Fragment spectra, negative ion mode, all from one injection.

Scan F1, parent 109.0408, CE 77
67.0303|80.8 <C3H3N2->, 82.0302|16.5 <C4H4NO->, 99.9683|11.3, 109.0411|100.0 <C5H5N2O- precursor>
Call: C5H5N2O-; most likely C5H6N2O as [M-H]-. No structure assigned. Eluted at 3.4 min.
Ranked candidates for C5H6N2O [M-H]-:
- 1-Acetylimidazole, CC(=O)n1ccnc1 15%
- N-[(Z)-2-cyanoethenyl]acetamide, CC(=O)NC=CC#N 5%
- N-(1-cyanoethenyl)acetamide, C=C(C#N)NC(C)=O 5%
- other 75%

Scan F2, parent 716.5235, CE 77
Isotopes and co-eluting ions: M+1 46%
78.9592|16.1 <O3P->, 140.0121|5.9 <C2H7NO4P->, 253.2186|11.2, 254.2200|3.8, 255.2330|38.5 <C16H31O2->, 281.2489|100.0 <C18H33O2->
Call: PE 16:0_18:1, C39H76NO8P, [M-H]-; phosphatidylethanolamine by its class-specific fragments. Double-bond positions are not determined. Eluted at 3.4 min.

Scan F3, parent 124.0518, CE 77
41.0146|97.3, 59.0295|17.9, 82.0302|46.6 <C4H4NO->, 82.0410|100.0 <C3H4N3->, 101.0273|18.6, 124.0521|77.9 <C5H6N3O- precursor>
Call: Ion formula C5H6N3O-; adduct and structure open. Eluted at 3.2 min.

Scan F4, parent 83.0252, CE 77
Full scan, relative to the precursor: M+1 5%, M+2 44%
40.0067|12.7, 41.0146|53.0, 41.9988|6.9 <CNO->, 47.9832|5.5, 68.0021|6.8 <C2N2O-•>, 83.0252|100.0 <C3H3N2O- precursor>
Call: C3H3N2O-; most likely C3H4N2O as [M-H]-. No structure assigned. Eluted at 3.4 min.
Ranked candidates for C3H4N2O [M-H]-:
- N-cyanoacetamide, CC(=O)NC#N 43%
- other 57%

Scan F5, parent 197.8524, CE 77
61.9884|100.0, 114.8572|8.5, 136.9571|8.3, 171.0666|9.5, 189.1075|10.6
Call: Unassigned. Eluted at 3.2 min.

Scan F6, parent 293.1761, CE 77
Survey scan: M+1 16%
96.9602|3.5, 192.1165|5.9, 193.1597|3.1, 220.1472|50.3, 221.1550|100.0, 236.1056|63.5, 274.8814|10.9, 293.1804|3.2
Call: No confident match or formula. Eluted at 3.3 min.

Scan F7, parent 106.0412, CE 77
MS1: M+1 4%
41.0146|48.4, 64.0193|6.8 <C4H2N->, 65.0146|11.1 <C3HN2->, 70.0829|2.4, 75.0748|2.3, 106.0413|100.0 <C5H4N3- precursor>
Call: Ion formula C5H4N3-; adduct and structure open. Eluted at 3.3 min.

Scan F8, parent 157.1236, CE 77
59.0140|100.0 <C2H3O2->, 65.0148|18.0, 130.0409|17.3, 157.1238|61.0 <C9H17O2- precursor>
Call: C9H17O2-; most likely C9H18O2 as [M-H]-. No structure assigned. Eluted at 3.4 min.
Ranked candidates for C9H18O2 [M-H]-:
- 3,5,5-trimethyl-hexanoic acid, CC(CC(=O)O)CC(C)(C)C 10%
- other 90%

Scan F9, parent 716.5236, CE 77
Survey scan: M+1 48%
78.9592|23.7 <O3P->, 140.0121|5.1 <C2H7NO4P->, 196.0390|4.4 <C5H11NO5P->, 253.2176|13.7 <C16H29O2->, 254.2206|5.1, 255.2333|46.8 <C16H31O2->, 281.2487|100.0 <C18H33O2->, 283.2680|3.8,
377.9613|3.1
Call: PE 16:0_18:1, C39H76NO8P, [M-H]-; phosphatidylethanolamine by its class-specific fragments. Eluted at 3.3 min.

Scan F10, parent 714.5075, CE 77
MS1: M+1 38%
78.9590|19.8 <O3P->, 140.0117|5.7 <C2H7NO4P->, 253.2174|100.0 <C16H29O2->, 281.2483|58.0 <C18H33O2->
Call: Level 3: PE 16:1_18:1 | C39H74NO8P | [M-H]-. Double-bond positions are not determined. Eluted at 3.2 min.

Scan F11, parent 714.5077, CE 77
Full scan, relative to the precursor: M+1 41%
78.9592|22.6 <O3P->, 140.0128|4.9 <C2H7NO4P->, 196.0390|4.6 <C5H11NO5P->, 253.2176|100.0 <C16H29O2->, 279.2329|4.2 <C18H31O2->, 281.2486|58.2 <C18H33O2->
Call: Fragments are those of a phosphatidylethanolamine. Mass fits PE 16:1_18:1, C39H74NO8P, as [M-H]-. Double-bond positions are not determined. Eluted at 3.3 min.

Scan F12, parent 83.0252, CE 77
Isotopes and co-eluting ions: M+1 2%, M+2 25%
40.0068|3.0, 40.0193|4.3 <C2H2N->, 41.0146|22.7, 41.9987|6.1 <CNO->, 68.0019|4.6 <C2N2O-•>, 83.0252|100.0 <C3H3N2O- precursor>
Call: Ion formula C3H3N2O-; adduct and structure open. Eluted at 3.3 min.

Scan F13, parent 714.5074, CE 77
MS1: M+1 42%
78.9591|22.8 <O3P->, 128.8759|3.9, 140.0115|5.0 <C2H7NO4P->, 196.0381|5.7 <C5H11NO5P->, 202.9830|3.5, 253.2173|100.0 <C16H29O2->, 279.2349|3.3, 281.2488|61.2 <C18H33O2->,
281.2849|6.3 <C19H37O->
Call: Level 3: PE 16:1_18:1 | C39H74NO8P | [M-H]-. Chain lengths come from the fragments; sn-positions and double-bond positions are open. Eluted at 3.4 min.

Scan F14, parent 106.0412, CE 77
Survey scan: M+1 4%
41.0146|54.1, 64.0194|9.9 <C4H2N->, 65.0147|9.9 <C3HN2->, 106.0413|100.0 <C5H4N3- precursor>
Call: C5H4N3-; most likely C5H5N3 as [M-H]-. No structure assigned. Eluted at 3.3 min.
Ranked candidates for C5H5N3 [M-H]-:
- 5-ethynyl-1H-imidazol-2-amine, C#Cc1cnc(N)[nH]1 11%
- CC(CC#N)=NC#N (in silico) 4%
- other 85%

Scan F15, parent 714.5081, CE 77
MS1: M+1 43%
78.9591|23.7 <O3P->, 115.9639|3.4, 140.0121|8.1 <C2H7NO4P->, 253.2176|100.0 <C16H29O2->, 279.2357|3.8, 281.2487|65.4 <C18H33O2->, 590.4923|3.2
Call: [M-H]- of PE 16:1_18:1, C39H74NO8P (rule-based lipid annotation). Eluted at 3.3 min.

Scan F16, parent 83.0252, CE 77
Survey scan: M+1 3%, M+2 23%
40.0068|10.4, 41.0146|54.1, 41.9986|6.6 <CNO->, 68.0019|11.3 <C2N2O-•>, 83.0252|100.0 <C3H3N2O- precursor>
Call: C3H3N2O-; most likely C3H4N2O as [M-H]-. No structure assigned. Eluted at 3.2 min.
Ranked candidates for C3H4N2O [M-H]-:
- N-cyanoacetamide, CC(=O)NC#N 43%
- other 57%

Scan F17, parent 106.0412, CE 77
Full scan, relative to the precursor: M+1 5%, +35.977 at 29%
41.0146|61.8, 64.0194|12.3 <C4H2N->, 65.0146|10.0 <C3HN2->, 106.0412|100.0 <C5H4N3- precursor>
Call: C5H4N3-; most likely C5H5N3 as [M-H]-. No structure assigned. Eluted at 3.4 min.
Ranked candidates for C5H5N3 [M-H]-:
- 5-ethynyl-1H-imidazol-2-amine, C#Cc1cnc(N)[nH]1 11%
- CC(CC#N)=NC#N (in silico) 4%
- other 85%

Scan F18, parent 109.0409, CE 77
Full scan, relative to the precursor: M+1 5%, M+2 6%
41.9986|24.8 <CNO->, 67.0304|100.0 <C3H3N2->, 109.0410|86.8 <C5H5N2O- precursor>
Call: C5H5N2O-; most likely C5H6N2O as [M-H]-. No structure assigned. Eluted at 3.4 min.
Ranked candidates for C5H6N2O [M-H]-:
- 1-Acetylimidazole, CC(=O)n1ccnc1 16%
- 1-(1H-imidazol-5-yl)ethanone, CC(=O)c1cnc[nH]1 12%
- 1-(1H-imidazol-2-yl)ethanone, CC(=O)c1ncc[nH]1 7%
- 1-(1H-pyrazol-5-yl)ethanone, CC(=O)c1ccn[nH]1 4%
- other 61%

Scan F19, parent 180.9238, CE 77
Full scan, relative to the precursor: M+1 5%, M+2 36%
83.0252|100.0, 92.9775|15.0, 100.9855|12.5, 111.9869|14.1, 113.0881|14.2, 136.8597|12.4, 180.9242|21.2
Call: No annotation. Eluted at 3.2 min.

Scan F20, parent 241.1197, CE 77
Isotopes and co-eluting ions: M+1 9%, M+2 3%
53.0426|14.0, 82.0302|30.5 <C4H4NO->, 90.0869|16.5, 140.0442|13.6, 141.1039|18.3 <C7H13N2O->, 197.1303|100.0 <C10H17N2O2->, 241.1194|79.0 <C11H17N2O4- precursor>
Call: C11H17N2O4-; most likely C11H18N2O4 as [M-H]-. No structure assigned. Likely class: Carboxylic acids and derivatives. Eluted at 3.4 min.
Ranked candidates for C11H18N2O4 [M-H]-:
- Pyroglutamylleucine, CC(C)CC(NC(=O)C1CCC(=O)N1)C(=O)O 41%
- PyroglutamylIsoleucine, CCC(C)C(NC(=O)C1CCC(=O)N1)C(=O)O 28%
- 2-[(5-oxopyrrolidine-2-carbonyl)amino]hexanoic acid, CCCCC(NC(=O)C1CCC(=O)N1)C(=O)O 5%
- other 26%

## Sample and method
Organism or sample type: Escherichia coli
Instrument: Thermo Orbitrap Exploris 240
Material: bacterial cell pellet
Dose: 4x MIC
Time: 0 h
Strain: clinical isolate
Title: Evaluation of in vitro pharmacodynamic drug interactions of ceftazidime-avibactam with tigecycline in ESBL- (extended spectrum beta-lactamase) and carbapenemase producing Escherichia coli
